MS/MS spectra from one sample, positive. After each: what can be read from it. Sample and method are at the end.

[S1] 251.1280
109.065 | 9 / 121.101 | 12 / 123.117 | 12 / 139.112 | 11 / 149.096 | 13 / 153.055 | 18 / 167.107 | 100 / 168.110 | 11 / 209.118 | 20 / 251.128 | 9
The ion is C14H19O4+. Observed at 2.6 min.
Peaks:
  251.128 C14H19O4+ precursor
  209.118 C12H17O3+ (loss of C2H2O)
  167.107 C10H15O2+ (loss of C4H4O2)
  153.055 C8H9O3+ (loss of C6H10O)
  149.096 C10H13O+ (loss of C4H6O3)
  139.112 C9H15O+ (loss of C5H4O3)
  123.117 C9H15+ (loss of C5H4O4)
  109.065 C7H9O+ (loss of C7H10O3)

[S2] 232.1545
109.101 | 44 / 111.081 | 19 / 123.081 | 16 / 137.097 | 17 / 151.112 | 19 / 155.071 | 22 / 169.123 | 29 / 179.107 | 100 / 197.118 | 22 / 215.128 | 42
The ion is C11H22NO4+. Observed at 2.6 min.
Peaks:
  215.128 C11H19O4+ (loss of NH3)
  197.118 C11H17O3+ (loss of H2O + NH3)
  179.107 C11H15O2+ (loss of 2 H2O + NH3)
  169.123 C10H17O2+ (loss of CH5NO2)
  155.071 C8H11O3+ (loss of C3H11NO)
  151.112 C10H15O+ (loss of CH7NO3)
  111.081 C7H11O+ (loss of C4H11NO3)
  109.101 C8H13+ (loss of C3H9NO4)

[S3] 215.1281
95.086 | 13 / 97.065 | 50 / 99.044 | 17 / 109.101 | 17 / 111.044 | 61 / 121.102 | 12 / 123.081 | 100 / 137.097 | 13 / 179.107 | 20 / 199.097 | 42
The ion is C11H19O4+. Observed at 2.6 min.
Peaks:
  199.097 C10H15O4+ (loss of CH4)
  179.107 C11H15O2+ (loss of 2 H2O)
  111.044 C6H7O2+ (loss of C5H12O2)
  109.101 C8H13+ (loss of C3H6O4)
  99.044 C5H7O2+ (loss of C6H12O2)
  97.065 C6H9O+ (loss of C5H10O3)
  95.086 C7H11+ (loss of C4H8O4)

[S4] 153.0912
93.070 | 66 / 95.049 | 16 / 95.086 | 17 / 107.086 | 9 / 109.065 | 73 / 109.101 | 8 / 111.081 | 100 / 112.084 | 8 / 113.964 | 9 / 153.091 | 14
The ion is C9H13O2+. Observed at 2.6 min.
Peaks:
  153.091 C9H13O2+ precursor
  111.081 C7H11O+ (loss of C2H2O)
  109.101 C8H13+ (loss of CO2)
  109.065 C7H9O+ (loss of C2H4O)
  107.086 C8H11+ (loss of CH2O2)
  95.086 C7H11+ (loss of C2H2O2)
  95.049 C6H7O+ (loss of C3H6O)
  93.070 C7H9+ (loss of C2H4O2)

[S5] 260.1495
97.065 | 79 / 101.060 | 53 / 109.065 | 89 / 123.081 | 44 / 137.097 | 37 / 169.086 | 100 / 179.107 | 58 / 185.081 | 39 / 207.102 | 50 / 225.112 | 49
The ion is C12H22NO5+. Observed at 2.6 min.
Peaks:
  225.112 C12H17O4+ (loss of H2O + NH3)
  207.102 C12H15O3+ (loss of 2 H2O + NH3)
  185.081 C9H13O4+ (loss of C3H9NO)
  179.107 C11H15O2+ (loss of CH7NO3)
  169.086 C9H13O3+ (loss of C3H9NO2)
  109.065 C7H9O+ (loss of C5H13NO4)
  101.060 C5H9O2+ (loss of C7H13NO3)
  97.065 C6H9O+ (loss of C6H13NO4)

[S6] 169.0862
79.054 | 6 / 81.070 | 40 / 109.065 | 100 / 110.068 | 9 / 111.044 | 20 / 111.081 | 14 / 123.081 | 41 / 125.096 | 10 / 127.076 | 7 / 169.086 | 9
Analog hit: 4-hydroxy-3-methylbenzoic acid | Cc1cc(C(=O)O)ccc1O | [M+H]+ | delta +16.0313 | +CH4. Likely C9H12O3, observed as [M+H]+. The scaffold is a hypothesis. Possibly an in-source product of S5. Observed at 2.6 min.
Peaks:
  169.086 C9H13O3+ precursor
  127.076 C7H11O2+ (loss of C2H2O)
  125.096 C8H13O+ (loss of CO2)
  111.081 C7H11O+ (loss of C2H2O2)
  111.044 C6H7O2+ (loss of C3H6O)
  109.065 C7H9O+ (loss of C2H4O2)
  81.070 C6H9+ (loss of C3H4O3)
  79.054 C6H7+ (loss of C3H6O3)

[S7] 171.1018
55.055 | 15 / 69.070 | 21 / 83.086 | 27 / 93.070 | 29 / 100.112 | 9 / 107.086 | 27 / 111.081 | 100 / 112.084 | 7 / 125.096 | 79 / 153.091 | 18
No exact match. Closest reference: 3-phenyllactic acid, O=C(O)C(O)Cc1ccccc1 ([M+H]+ 167.0703), shifted by +4.0313 (+H4). Ion C9H15O3+, neutral C9H14O3. The formula is firmer than the structure. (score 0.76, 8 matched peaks). Observed at 2.6 min.
Peaks:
  153.091 C9H13O2+ (loss of H2O)
  125.096 C8H13O+ (loss of CH2O2)
  111.081 C7H11O+ (loss of C2H4O2)
  107.086 C8H11+ (loss of CH2O2 + H2O)
  93.070 C7H9+ (loss of C2H6O3)
  83.086 C6H11+ (loss of C3H4O3)

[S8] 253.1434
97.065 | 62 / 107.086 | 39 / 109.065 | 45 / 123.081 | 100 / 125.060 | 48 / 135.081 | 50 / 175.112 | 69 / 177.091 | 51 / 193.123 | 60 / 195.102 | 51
C14H21O4+ fits the precursor and fragments; [M+H]+ of C14H20O4. Structure not assigned. Observed at 2.6 min.
Peaks:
  195.102 C11H15O3+ (loss of C3H6O)
  193.123 C12H17O2+ (loss of C2H4O2)
  177.091 C11H13O2+ (loss of C3H8O2)
  175.112 C12H15O+ (loss of C2H6O3)
  135.081 C9H11O+ (loss of C5H10O3)
  125.060 C7H9O2+ (loss of C7H12O2)
  109.065 C7H9O+ (loss of C7H12O3)
  107.086 C8H11+ (loss of C6H10O4)
  97.065 C6H9O+ (loss of C8H12O3)

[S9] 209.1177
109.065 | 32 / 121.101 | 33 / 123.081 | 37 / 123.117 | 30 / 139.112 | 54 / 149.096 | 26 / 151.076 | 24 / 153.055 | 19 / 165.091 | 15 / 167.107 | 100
The ion is C12H17O3+. Observed at 2.6 min.
Peaks:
  167.107 C10H15O2+ (loss of C2H2O)
  165.091 C10H13O2+ (loss of C2H4O)
  153.055 C8H9O3+ (loss of C4H8)
  151.076 C9H11O2+ (loss of C3H6O)
  149.096 C10H13O+ (loss of C2H4O2)
  139.112 C9H15O+ (loss of C3H2O2)
  123.117 C9H15+ (loss of C3H2O3)
  109.065 C7H9O+ (loss of C5H8O2)

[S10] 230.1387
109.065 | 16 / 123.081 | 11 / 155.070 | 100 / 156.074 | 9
Ion C11H20NO4+, likely [M+NH4]+ of C11H16O4; structure open. Observed at 2.5 min.
Peaks:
  155.070 C8H11O3+ (loss of C3H9NO)
  109.065 C7H9O+ (loss of C4H11NO3)

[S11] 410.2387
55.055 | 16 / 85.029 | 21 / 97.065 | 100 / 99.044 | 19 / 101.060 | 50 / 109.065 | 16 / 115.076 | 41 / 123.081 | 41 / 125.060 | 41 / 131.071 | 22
Ion C18H36NO9+, likely [M+NH4]+ of C18H32O9; structure open. Observed at 2.6 min.
Peaks:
  131.071 C6H11O3+
  125.060 C7H9O2+
  115.076 C6H11O2+
  109.065 C7H9O+
  101.060 C5H9O2+
  99.044 C5H7O2+
  97.065 C6H9O+
  85.029 C4H5O2+
  55.055 C4H7+

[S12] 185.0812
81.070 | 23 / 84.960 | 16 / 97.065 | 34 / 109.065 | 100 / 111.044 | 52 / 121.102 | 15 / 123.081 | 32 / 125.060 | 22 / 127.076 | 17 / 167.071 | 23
Tentative composition C9H13O4+. Observed at 2.5 min.
Peaks:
  167.071 C9H11O3+ (loss of H2O)
  127.076 C7H11O2+ (loss of C2H2O2)
  125.060 C7H9O2+ (loss of C2H4O2)
  111.044 C6H7O2+ (loss of C3H6O2)
  109.065 C7H9O+ (loss of C2H4O3)
  97.065 C6H9O+ (loss of C3H4O3)
  81.070 C6H9+ (loss of C3H4O4)

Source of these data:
Sample origin: Mus musculus
MS platform: Q Exactive
Study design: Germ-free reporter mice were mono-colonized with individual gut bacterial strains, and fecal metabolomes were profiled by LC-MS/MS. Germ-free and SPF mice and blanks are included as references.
Material: feces
Treatment: mono-colonized with Bacteroides dorei
Study: Mono-Colonized GF Reporter Mice
Keywords: Germ-free, Mouse
Repository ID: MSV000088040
